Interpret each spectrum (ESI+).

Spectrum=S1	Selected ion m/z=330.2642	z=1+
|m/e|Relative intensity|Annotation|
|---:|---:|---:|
|277.216|999|C18H29O2+ loss of 2 H2O + NH3|
|81.070|863|C6H9+|
|139.112|840|C9H15O+ loss of C9H21NO3|
|195.138|836||
|93.070|792|C7H9+|
|95.086|675|C7H11+|
|135.117|513|C10H15+ loss of C8H21NO4|
|149.132|484|C11H17+ loss of C7H19NO4|
|133.101|472|C10H13+ loss of C8H23NO4|
|295.227|455|C18H31O3+ loss of H2O + NH3|
|121.101|433||
|107.086|397|C8H11+|
|79.054|378|C6H7+|
|107.049|349|C7H7O+|
|159.117|318|C12H15+ loss of C6H21NO4|
|91.054|317|C7H7+|
|151.112|297|C10H15O+ loss of C8H21NO3|
|99.080|291|C6H11O+|
|83.086|287|C6H11+|
|105.070|285|C8H9+|
|109.101|273|C8H13+|
|119.086|267|C9H11+|
|97.101|252|C7H13+|
|147.117|237|C11H15+ loss of C7H21NO4|
|177.127|233|C12H17O+ loss of C6H19NO3|
|161.132|232|C12H17+ loss of C6H19NO4|
|125.096|215|C8H13O+|
|83.049|204|C5H7O+|
|131.086|187|C10H11+ loss of C8H25NO4|
|259.205|184|C18H27O+ loss of H9NO3|
|97.065|183|C6H9O+|
|193.122|163||
|117.070|156|C9H9+|
|123.117|154|C9H15+|
|95.049|151|C6H7O+|
|111.081|150|C7H11O+|
//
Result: Likely formula C18H32O4 ([M+NH4]+, ion C18H36NO4+). Estimated probability 0.95. Eluted at 4.9 min.

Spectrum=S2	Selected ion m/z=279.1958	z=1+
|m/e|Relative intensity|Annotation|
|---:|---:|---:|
|113.060|999|C6H9O2+ loss of C11H18O|
|95.049|139|C6H7O+ loss of C11H20O2|
|85.065|134|C5H9O+ loss of C12H18O2|
|93.070|69|C7H9+ loss of C10H18O3|
|95.086|66|C7H11+ loss of C10H16O3|
|279.198|65|C17H27O3+ (precursor)|
|261.185|65|C17H25O2+ loss of H2O|
|81.070|62|C6H9+ loss of C11H18O3|
|91.054|55|C7H7+ loss of C10H20O3|
|133.101|55|C10H13+ loss of C7H14O3|
|149.023|54||
|151.112|46|C10H15O+ loss of C7H12O2|
|107.086|40|C8H11+ loss of C9H16O3|
//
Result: The ion is C17H27O3+. Estimated probability 0.99. Eluted at 4.9 min.

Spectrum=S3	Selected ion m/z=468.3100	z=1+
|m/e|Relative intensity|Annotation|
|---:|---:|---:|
|184.073|999|C5H15NO4P+|
|104.107|782|C5H14NO+|
|468.312|207|C22H47NO7P+ (precursor)|
|86.097|123|C5H12N+|
|450.295|118||
|125.000|54|C2H6O4P+|
|109.101|44|C8H13+|
//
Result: lysophosphatidylcholine; LPC 14:0; C22H46NO7P; [M+H]+. The spectrum gives chain length, not branching or attachment site. Eluted at 4.8 min.

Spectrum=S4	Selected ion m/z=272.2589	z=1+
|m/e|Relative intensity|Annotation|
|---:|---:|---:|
|254.248|999|C16H32NO+ loss of H2O|
|272.259|311|C16H34NO2+ (precursor)|
|100.076|151|C5H10NO+ loss of C11H24O|
|195.138|60||
|86.060|47|C4H8NO+ loss of C12H26O|
//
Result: Likely formula C16H33NO2 ([M+H]+, ion C16H34NO2+). Estimated probability 0.80. Eluted at 4.6 min.
Ranked candidates for C16H33NO2 [M+H]+: CCCCCCCCCCCCN1CCOC(O)C1 (in silico): 0.11; none of these: 0.89

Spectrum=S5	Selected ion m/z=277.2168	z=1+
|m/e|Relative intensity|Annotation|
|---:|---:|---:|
|95.086|999|C7H11+ loss of C11H18O2|
|277.217|342|C18H29O2+ (precursor)|
|93.070|182|C7H9+ loss of C11H20O2|
|135.117|136|C10H15+ loss of C8H14O2|
|81.070|134|C6H9+ loss of C12H20O2|
|121.101|127||
|107.085|98|C8H11+ loss of C10H18O2|
|79.054|63|C6H7+ loss of C12H22O2|
|159.102|57||
|97.065|47|C6H9O+ loss of C12H20O|
|119.085|47|C9H11+ loss of C9H18O2|
|133.101|42|C10H13+ loss of C8H16O2|
//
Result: The ion is C18H29O2+. Estimated probability 1.00. Eluted at 4.6 min.

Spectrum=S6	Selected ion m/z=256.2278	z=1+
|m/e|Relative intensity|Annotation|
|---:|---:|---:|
|95.086|999|C7H11+ loss of C8H19NO2|
|81.070|700|C6H9+ loss of C9H21NO2|
|203.180|594|C15H23+ loss of 2 H2O + NH3|
|97.101|569|C7H13+ loss of C8H17NO2|
|83.086|540|C6H11+ loss of C9H19NO2|
|109.101|475|C8H13+ loss of C7H17NO2|
|121.101|457||
|221.190|328|C15H25O+ loss of H2O + NH3|
|107.086|280|C8H11+ loss of C7H19NO2|
|135.081|249|C9H11O+ loss of C6H19NO|
|147.117|247||
|123.117|247|C9H15+ loss of C6H15NO2|
|256.228|232|C15H30NO2+ (precursor)|
|111.117|223|C8H15+ loss of C7H15NO2|
|139.112|218|C9H15O+ loss of C6H15NO|
|133.101|216|C10H13+ loss of C5H17NO2|
|119.086|191|C9H11+ loss of C6H19NO2|
|151.112|186||
|165.128|88||
|137.132|82|C10H17+ loss of C5H13NO2|
|135.117|81|C10H15+ loss of C5H15NO2|
|93.070|79|C7H9+ loss of C8H21NO2|
|79.054|78|C6H7+ loss of C9H23NO2|
|239.201|77|C15H27O2+ loss of NH3|
|125.096|71|C8H13O+ loss of C7H17NO|
|161.133|71|C12H17+ loss of C3H13NO2|
|111.080|67|C7H11O+ loss of C8H19NO|
|105.070|66|C8H9+ loss of C7H21NO2|
|137.096|58|C9H13O+ loss of C6H17NO|
|85.065|58|C5H9O+ loss of C10H21NO|
|153.127|46|C10H17O+ loss of C5H13NO|
|146.987|45||
|175.850|45||
|91.054|44|C7H7+ loss of C8H23NO2|
//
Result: The ion is C15H30NO2+. Estimated probability 0.99. Eluted at 4.8 min.

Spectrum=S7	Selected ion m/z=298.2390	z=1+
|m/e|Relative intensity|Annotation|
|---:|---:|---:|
|81.070|999|C6H9+|
|95.086|901|C7H11+|
|93.070|659|C7H9+|
|91.054|569|C7H7+|
|79.054|491|C6H7+|
|133.101|440|C10H13+ loss of C7H19NO3|
|131.085|419|C10H11+ loss of C7H21NO3|
|121.101|408||
|107.086|397|C8H11+ loss of C9H21NO3|
|119.086|341|C9H11+ loss of C8H21NO3|
|105.070|314|C8H9+ loss of C9H23NO3|
|147.117|260|C11H15+ loss of C6H17NO3|
|109.101|259|C8H13+ loss of C9H19NO3|
|97.065|242|C6H9O+|
|117.070|238|C9H9+ loss of C8H23NO3|
|145.101|232|C11H13+ loss of C6H19NO3|
|280.235|212||
|109.065|196|C7H9O+ loss of C10H23NO2|
|173.133|175||
|280.264|164||
|263.200|158|C17H27O2+ loss of H2O + NH3|
|99.081|96|C6H11O+ loss of C11H21NO2|
|135.117|94|C10H15+ loss of C7H17NO3|
|83.086|83|C6H11+|
|161.133|77|C12H17+ loss of C5H15NO3|
|123.117|77|C9H15+ loss of C8H17NO3|
|95.049|69|C6H7O+|
|157.101|67|C12H13+ loss of C5H19NO3|
|123.081|66|C8H11O+ loss of C9H21NO2|
|125.096|64|C8H13O+ loss of C9H19NO2|
|159.117|63|C12H15+ loss of C5H17NO3|
|151.112|63|C10H15O+ loss of C7H17NO2|
|113.096|58|C7H13O+ loss of C10H19NO2|
|100.084|57||
|149.132|55|C11H17+ loss of C6H15NO3|
|111.081|55|C7H11O+ loss of C10H21NO2|
//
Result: The ion is C17H32NO3+. Estimated probability 1.00. Eluted at 4.8 min.

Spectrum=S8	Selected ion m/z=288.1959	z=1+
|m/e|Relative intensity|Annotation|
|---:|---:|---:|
|200.143|999|C14H18N+ loss of C4H8O2|
|218.154|539|C14H20NO+ loss of C4H6O|
|125.096|365|C8H13O+ loss of C10H13NO|
|146.097|180|C10H12N+ loss of C8H14O2|
|288.196|134|C18H26NO2+ (precursor)|
|232.169|123|C15H22NO+ loss of C3H4O|
|172.112|121|C12H14N+ loss of C6H12O2|
|164.107|112|C10H14NO+ loss of C8H12O|
|162.128|100|C11H16N+ loss of C7H10O2|
|94.065|42|C6H8N+ loss of C12H18O2|
//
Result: The ion is C18H26NO2+. Estimated probability 0.99. Eluted at 4.9 min.

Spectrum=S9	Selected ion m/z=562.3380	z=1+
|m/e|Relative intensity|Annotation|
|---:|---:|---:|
|203.107|999|C13H15O2+|
|175.112|958|C12H15O+|
|467.276|491||
|449.268|376|C29H37O4+ loss of C2H11NO4|
|95.049|362|C6H7O+|
|111.080|330|C7H11O+|
|431.259|322|C29H35O3+ loss of C2H13NO5|
|311.200|318|C21H27O2+|
|133.102|285|C10H13+|
|161.097|222|C11H13O+|
|97.065|203|C6H9O+|
|173.098|193||
|213.127|120|C15H17O+|
|109.101|116|C8H13+|
|107.086|115|C8H11+|
|171.117|112|C13H15+|
|269.153|102|C18H21O2+|
|137.096|102|C9H13O+|
|165.091|99|C10H13O2+|
|123.081|99|C8H11O+|
|93.070|94|C7H9+|
|135.081|92|C9H11O+|
|95.086|88|C7H11+|
|119.085|79|C9H11+|
|139.076|79|C8H11O2+|
|369.243|74|C24H33O3+ loss of C7H15NO5|
|135.117|70|C10H15+|
|485.297|69||
|309.221|69|C22H29O+|
|189.128|67|C13H17O+|
|183.117|65|C14H15+|
|117.070|62|C9H9+|
|187.111|61||
|163.111|60|C11H15O+|
|223.149|59|C17H19+|
|327.233|56|C22H31O2+|
//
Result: Likely formula C31H44O8 ([M+NH4]+, ion C31H48NO8+). Estimated probability 0.99. Eluted at 4.8 min.
Ranked candidates for C31H44O8 [M+NH4]+: CC(=O)OC(C)(C)C=CC(=O)C(C)(O)C1C(O)CC2(C)C3CC=C4C(CC(O)C(=O)C4(C)C)C3C(=O)CC12C: 0.24; CC(=O)OC(C)C=CC(=O)C(C)(O)C1C(O)CC2(C)C3CC=C4C(CC(O)C(=O)C4(C)C)C3(C)C(=O)CC12C: 0.05; none of these: 0.71

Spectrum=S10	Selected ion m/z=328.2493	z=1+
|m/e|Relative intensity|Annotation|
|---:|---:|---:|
|81.070|999|C6H9+|
|275.201|761|C18H27O2+ loss of 2 H2O + NH3|
|119.086|620|C9H11+|
|93.070|616|C7H9+|
|95.086|578|C7H11+|
|133.101|517|C10H13+ loss of C8H21NO4|
|135.117|517|C10H15+ loss of C8H19NO4|
|107.086|507|C8H11+|
|147.117|499|C11H15+ loss of C7H19NO4|
|105.070|401|C8H9+|
|79.055|379|C6H7+|
|181.123|375|C11H17O2+ loss of C7H17NO2|
|91.054|375|C7H7+|
|121.101|314||
|131.086|291|C10H11+ loss of C8H23NO4|
|145.101|280|C11H13+ loss of C7H21NO4|
|195.138|263|C12H19O2+ loss of C6H15NO2|
|97.065|258|C6H9O+|
|159.117|236|C12H15+ loss of C6H19NO4|
|109.102|233|C8H13+|
|123.081|215|C8H11O+|
|163.112|213|C11H15O+ loss of C7H19NO3|
|149.133|198|C11H17+ loss of C7H17NO4|
|95.049|185|C6H7O+|
|149.096|178|C10H13O+ loss of C8H21NO3|
|157.102|153|C12H13+ loss of C6H21NO4|
|109.065|151|C7H9O+|
|117.070|141|C9H9+|
|111.081|134|C7H11O+|
|83.086|134|C6H11+|
|123.117|132|C9H15+|
|137.096|130|C9H13O+ loss of C9H21NO3|
|173.133|128|C13H17+ loss of C5H17NO4|
|83.049|79|C5H7O+|
|125.096|76|C8H13O+|
|81.034|76|C5H5O+|
//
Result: The ion is C18H34NO4+. Estimated probability 1.00. Eluted at 4.7 min.

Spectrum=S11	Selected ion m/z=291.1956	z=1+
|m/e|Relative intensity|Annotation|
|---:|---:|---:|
|135.081|999|C9H11O+ loss of C9H16O2|
|109.065|595|C7H9O+ loss of C11H18O2|
|291.196|475|C18H27O3+ (precursor)|
|273.185|261|C18H25O2+ loss of H2O|
|217.159|202|C15H21O+ loss of C3H6O2|
|93.070|141|C7H9+ loss of C11H18O3|
|107.086|140|C8H11+ loss of C10H16O3|
|131.086|137|C10H11+ loss of C8H16O3|
|79.055|134|C6H7+|
|145.101|107|C11H13+ loss of C7H14O3|
|149.096|103|C10H13O+ loss of C8H14O2|
|117.070|95|C9H9+ loss of C9H18O3|
|81.070|92|C6H9+|
|91.054|91|C7H7+|
|157.101|89|C12H13+ loss of C6H14O3|
|105.070|87|C8H9+ loss of C10H18O3|
|161.096|72|C11H13O+ loss of C7H14O2|
|95.086|66|C7H11+ loss of C11H16O3|
|129.070|65|C10H9+ loss of C8H18O3|
|143.086|64|C11H11+ loss of C7H16O3|
|159.117|63|C12H15+ loss of C6H12O3|
|119.086|55|C9H11+ loss of C9H16O3|
|133.101|55|C10H13+ loss of C8H14O3|
|147.081|52|C10H11O+ loss of C8H16O2|
|255.175|44|C18H23O+ loss of 2 H2O|
|107.049|43|C7H7O+ loss of C11H20O2|
//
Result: The ion is C18H27O3+. Estimated probability 1.00. Eluted at 4.7 min.

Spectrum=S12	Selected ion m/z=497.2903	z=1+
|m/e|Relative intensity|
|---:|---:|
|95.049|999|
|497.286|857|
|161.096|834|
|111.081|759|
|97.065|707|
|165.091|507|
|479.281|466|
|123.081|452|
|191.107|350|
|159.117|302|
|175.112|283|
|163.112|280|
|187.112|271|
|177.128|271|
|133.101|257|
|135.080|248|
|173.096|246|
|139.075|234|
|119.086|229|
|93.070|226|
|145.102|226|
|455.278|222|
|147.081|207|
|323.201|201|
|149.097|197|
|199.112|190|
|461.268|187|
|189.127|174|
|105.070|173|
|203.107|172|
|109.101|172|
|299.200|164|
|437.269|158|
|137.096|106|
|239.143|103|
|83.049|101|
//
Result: Unassigned. Eluted at 4.7 min.

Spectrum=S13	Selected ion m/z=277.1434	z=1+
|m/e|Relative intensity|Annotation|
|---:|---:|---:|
|149.024|999|C8H5O3+ loss of C8H16O|
|203.070|123|C12H11O3+ loss of C4H10O|
|175.075|121|C11H11O2+ loss of C5H10O2|
|95.085|94|C7H11+ loss of C9H10O4|
|277.143|60|C16H21O4+ (precursor)|
//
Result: Likely formula C16H20O4 ([M+H]+, ion C16H21O4+). Estimated probability 0.70. Eluted at 4.6 min.

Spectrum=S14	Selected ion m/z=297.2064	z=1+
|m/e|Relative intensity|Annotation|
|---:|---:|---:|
|99.081|999|C6H11O+ loss of C11H18O3|
|251.201|939|C16H27O2+ loss of CH2O2|
|95.086|319|C7H11+|
|297.206|228|C17H29O4+ (precursor)|
|135.117|204|C10H15+ loss of C7H14O4|
|153.128|163|C10H17O+ loss of C7H12O3|
|119.086|162|C9H11+ loss of C8H18O4|
|81.070|159|C6H9+|
|151.112|140|C10H15O+ loss of C7H14O3|
|93.070|132|C7H9+|
|79.055|121|C6H7+|
|127.112|93|C8H15O+ loss of C9H14O3|
|233.191|90|C16H25O+ loss of CH2O2 + H2O|
|109.101|87|C8H13+ loss of C9H16O4|
|91.054|85|C7H7+|
|107.086|83|C8H11+ loss of C9H18O4|
|133.101|77|C10H13+ loss of C7H16O4|
|97.065|71|C6H9O+|
|83.049|62|C5H7O+|
|121.102|61||
|137.096|60|C9H13O+ loss of C8H16O3|
|133.065|59|C9H9O+ loss of C8H20O3|
|232.928|58||
|145.102|52|C11H13+ loss of C6H16O4|
|105.070|48|C8H9+ loss of C9H20O4|
|215.180|48|C16H23+ loss of CH6O4|
|159.117|48|C12H15+ loss of C5H14O4|
|83.086|45|C6H11+|
|131.086|43|C10H11+ loss of C7H18O4|
|111.081|40|C7H11O+ loss of C10H18O3|
//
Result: Ion formula probably C17H29O4+. Estimated probability 0.86. Eluted at 4.8 min.

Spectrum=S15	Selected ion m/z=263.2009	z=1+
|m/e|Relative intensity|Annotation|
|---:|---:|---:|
|81.070|999|C6H9+ loss of C11H18O2|
|263.200|969|C17H27O2+ (precursor)|
|93.070|800|C7H9+ loss of C10H18O2|
|79.054|668|C6H7+ loss of C11H20O2|
|95.086|591|C7H11+ loss of C10H16O2|
|107.086|407|C8H11+ loss of C9H16O2|
|91.054|386|C7H7+ loss of C10H20O2|
|121.101|371||
|133.101|340|C10H13+ loss of C7H14O2|
|245.190|316|C17H25O+ loss of H2O|
|109.101|272|C8H13+ loss of C9H14O2|
|131.086|269|C10H11+ loss of C7H16O2|
|173.133|265|C13H17+ loss of C4H10O2|
|119.086|264|C9H11+ loss of C8H16O2|
|135.117|250|C10H15+ loss of C7H12O2|
|137.096|247|C9H13O+ loss of C8H14O|
|145.101|234|C11H13+ loss of C6H14O2|
|109.065|233|C7H9O+ loss of C10H18O|
|147.117|233|C11H15+ loss of C6H12O2|
|123.080|232|C8H11O+ loss of C9H16O|
|95.049|213|C6H7O+ loss of C11H20O|
|97.065|208|C6H9O+ loss of C11H18O|
|105.070|199|C8H9+ loss of C9H18O2|
|151.112|188|C10H15O+ loss of C7H12O|
|159.117|107|C12H15+ loss of C5H12O2|
|83.049|99|C5H7O+ loss of C12H20O|
|111.081|96|C7H11O+ loss of C10H16O|
|149.096|89|C10H13O+ loss of C7H14O|
|83.086|82|C6H11+ loss of C11H16O2|
|171.117|80||
|117.070|79|C9H9+ loss of C8H18O2|
|157.102|72||
|185.132|63|C14H17+ loss of C3H10O2|
|227.179|62|C17H23+ loss of 2 H2O|
|163.111|58|C11H15O+ loss of C6H12O|
|107.049|54|C7H7O+ loss of C10H20O|
//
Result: The ion is C17H27O2+. Estimated probability 1.00. Eluted at 4.9 min.

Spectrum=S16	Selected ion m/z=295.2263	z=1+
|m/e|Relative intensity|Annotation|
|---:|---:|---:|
|95.086|999|C7H11+|
|81.070|971|C6H9+|
|109.101|435|C8H13+ loss of C10H18O3|
|295.227|431|C18H31O3+ (precursor)|
|277.216|320|C18H29O2+ loss of H2O|
|93.070|295|C7H9+|
|123.117|255|C9H15+ loss of C9H16O3|
|79.054|203|C6H7+|
|161.133|179|C12H17+ loss of C6H14O3|
|133.101|178|C10H13+ loss of C8H18O3|
|121.101|176||
|107.086|166|C8H11+ loss of C10H20O3|
|135.117|152|C10H15+ loss of C8H16O3|
|105.070|140|C8H9+ loss of C10H22O3|
|83.086|138|C6H11+|
|137.133|137|C10H17+ loss of C8H14O3|
|147.117|128|C11H15+ loss of C7H16O3|
|149.133|121|C11H17+ loss of C7H14O3|
|91.054|112|C7H7+|
|119.086|110|C9H11+ loss of C9H20O3|
|97.065|103|C6H9O+ loss of C12H22O2|
|97.101|96|C7H13+ loss of C11H18O3|
|151.112|95|C10H15O+ loss of C8H16O2|
|175.148|92|C13H19+ loss of C5H12O3|
|87.044|89|C4H7O2+|
|111.081|88|C7H11O+ loss of C11H20O2|
|99.080|87|C6H11O+ loss of C12H20O2|
|101.060|80|C5H9O2+ loss of C13H22O|
|125.096|75|C8H13O+ loss of C10H18O2|
|83.049|74|C5H7O+|
|151.148|63|C11H19+ loss of C7H12O3|
|139.112|61|C9H15O+ loss of C9H16O2|
|95.049|58|C6H7O+|
|133.065|56|C9H9O+ loss of C9H22O2|
|165.128|56|C11H17O+ loss of C7H14O2|
|231.212|48|C17H27+ loss of CH2O2 + H2O|
//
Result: The ion is C18H31O3+. Estimated probability 0.99. Eluted at 4.9 min.

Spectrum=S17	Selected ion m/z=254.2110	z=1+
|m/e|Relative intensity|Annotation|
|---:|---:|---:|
|237.185|999|C15H25O2+ loss of NH3|
|95.086|476|C7H11+ loss of C8H17NO2|
|109.101|279|C8H13+ loss of C7H15NO2|
|121.101|188||
|135.117|180|C10H15+ loss of C5H13NO2|
|107.086|169|C8H11+ loss of C7H17NO2|
|81.070|156|C6H9+ loss of C9H19NO2|
|93.070|143|C7H9+ loss of C8H19NO2|
|191.180|111|C14H23+ loss of CH5NO2|
|254.212|95|C15H28NO2+ (precursor)|
|111.081|79|C7H11O+ loss of C8H17NO|
|83.086|74|C6H11+ loss of C9H17NO2|
|201.164|71|C15H21+ loss of 2 H2O + NH3|
|97.101|68|C7H13+ loss of C8H15NO2|
|123.117|54|C9H15+ loss of C6H13NO2|
|79.054|51|C6H7+ loss of C9H21NO2|
|209.190|50|C14H25O+ loss of CH3NO|
|149.132|43|C11H17+ loss of C4H11NO2|
|113.096|41|C7H13O+ loss of C8H15NO|
//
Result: The ion is C15H28NO2+. Estimated probability 0.97. Eluted at 4.5 min.

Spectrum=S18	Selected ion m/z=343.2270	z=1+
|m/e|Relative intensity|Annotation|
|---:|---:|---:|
|151.112|999|C10H15O+ loss of C12H16O2|
|265.195|822|C20H25+ loss of C2H6O3|
|325.216|621|C22H29O2+ loss of H2O|
|283.205|590|C20H27O+ loss of C2H4O2|
|307.205|456|C22H27O+ loss of 2 H2O|
|189.127|406|C13H17O+ loss of C9H14O2|
|109.101|375|C8H13+|
|343.228|358|C22H31O3+ (precursor)|
|93.070|228|C7H9+|
|145.101|225|C11H13+ loss of C11H18O3|
|147.117|220|C11H15+ loss of C11H16O3|
|175.112|220|C12H15O+ loss of C10H16O2|
|95.086|206|C7H11+|
|107.086|191|C8H11+|
|223.149|188|C17H19+ loss of C5H12O3|
|209.133|177|C16H17+ loss of C6H14O3|
|135.081|168|C9H11O+|
|171.117|166|C13H15+ loss of C9H16O3|
|159.117|160|C12H15+ loss of C10H16O3|
|195.117|154|C15H15+ loss of C7H16O3|
|157.101|154|C12H13+ loss of C10H18O3|
|177.127|154|C12H17O+ loss of C10H14O2|
|199.111|147|C14H15O+ loss of C8H16O2|
|249.165|135|C19H21+ loss of C3H10O3|
|217.123|130|C14H17O2+ loss of C8H14O|
|169.102|127|C13H13+ loss of C9H18O3|
|187.112|118|C13H15O+ loss of C9H16O2|
|281.189|113|C20H25O+ loss of C2H6O2|
|133.101|112|C10H13+|
|119.085|108|C9H11+|
|105.070|106|C8H9+|
|161.133|101|C12H17+ loss of C10H14O3|
|137.096|100|C9H13O+|
|289.196|92|C22H25+ loss of 3 H2O|
|143.086|92|C11H11+|
|239.180|89|C18H23+ loss of C4H8O3|
//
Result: The ion is C22H31O3+. Estimated probability 1.00. Eluted at 4.4 min.

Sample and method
Organism: Cucumis melo
MS platform: Q Exactive
Time: 5 days
Material: root, start section
Title: bacterized roots
